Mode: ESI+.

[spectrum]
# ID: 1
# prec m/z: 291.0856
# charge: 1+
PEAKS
85.029 (int. 12) [C4H5O2+]  86.033 (int. 10)  98.000 (int. 8)  111.079 (int. 8) [C7H11O+]
120.051 (int. 8)  123.043 (int. 37) [C7H7O2+]  124.056 (int. 11)  139.039 (int. 100) [C7H7O3+]
140.042 (int. 8)  144.102 (int. 9)  145.050 (int. 14) [C6H9O4+]  147.044 (int. 25) [C9H7O2+]
152.051 (int. 11)  165.058 (int. 41)  166.055 (int. 9)  179.076 (int. 11)
183.013 (int. 8)  191.112 (int. 8)  207.065 (int. 9) [C11H11O4+]  208.070 (int. 8)
225.041 (int. 10) [C10H9O6+]  238.869 (int. 9)  240.041 (int. 11)  249.082 (int. 11)
250.932 (int. 16)  273.078 (int. 8) [C15H13O5+]  274.190 (int. 10)  291.083 (int. 37) [C15H15O6+ (precursor)]
Ion formula C15H15O6+; adduct and structure open. Confidence 1.00. Observed at 130 s.
Chance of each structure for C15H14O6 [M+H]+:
  epicatechin, Oc1cc(O)c2c(c1)OC(c1ccc(O)c(O)c1)C(O)C2, p=21%
  2-(2,3-dihydroxyphenyl)-3,4-dihydro-2H-chromene-3,5,7-triol, Oc1cc(O)c2c(c1)OC(c1cccc(O)c1O)C(O)C2, p=9%
  Robinetinidol, Oc1ccc2c(c1)OC(c1cc(O)c(O)c(O)c1)C(O)C2, p=5%
  3`,4,4`,5,7-Pentahydroxyflavan, Oc1cc(O)c2c(c1)OC(c1ccc(O)c(O)c1)CC2O, p=3%
  other, p=62%

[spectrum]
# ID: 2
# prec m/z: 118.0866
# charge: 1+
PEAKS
99.952 (int. 14)  102.056 (int. 24) [C4H8NO2+]  118.086 (int. 100) [C5H12NO2+ (precursor)]
Ion formula C5H12NO2+; adduct and structure open. Confidence 0.99. Observed at 230 s.

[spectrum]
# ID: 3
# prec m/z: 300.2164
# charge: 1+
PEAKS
85.028 (int. 10) [C4H5O2+]  107.089 (int. 8)  111.121 (int. 6)  127.113 (int. 6) [C8H15O+]
131.063 (int. 6)  137.096 (int. 8) [C9H13O+]  139.110 (int. 6) [C9H15O+]  140.112 (int. 6)
144.101 (int. 8) [C7H14NO2+]  145.109 (int. 7)  157.118 (int. 7)  158.127 (int. 8)
159.138 (int. 7) [C9H19O2+]  181.070 (int. 9)  183.998 (int. 6)  199.072 (int. 5)
201.164 (int. 8) [C15H21+]  238.123 (int. 6)  240.929 (int. 5)  241.145 (int. 22) [C13H21O4+]
242.145 (int. 6)  263.767 (int. 7)  263.948 (int. 7)  270.175 (int. 6)
279.033 (int. 6)  282.060 (int. 5)  296.061 (int. 6)  300.216 (int. 100) [C16H30NO4+ (precursor)]
acylcarnitine; CAR 9:1; C16H29NO4; [M+H]+. Double-bond position and branching are not determined. Observed at 231 s.

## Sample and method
Source: Homo sapiens
Acquired on: maXis
Study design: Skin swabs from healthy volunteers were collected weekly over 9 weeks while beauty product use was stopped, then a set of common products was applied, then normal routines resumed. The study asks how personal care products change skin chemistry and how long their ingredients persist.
Sample metadata: material: skin swab, Armpit; treatment: personal products resumed; time: week 8; method: C18 positive ESI, maXis Q-TOF; clinical group: healthy
Data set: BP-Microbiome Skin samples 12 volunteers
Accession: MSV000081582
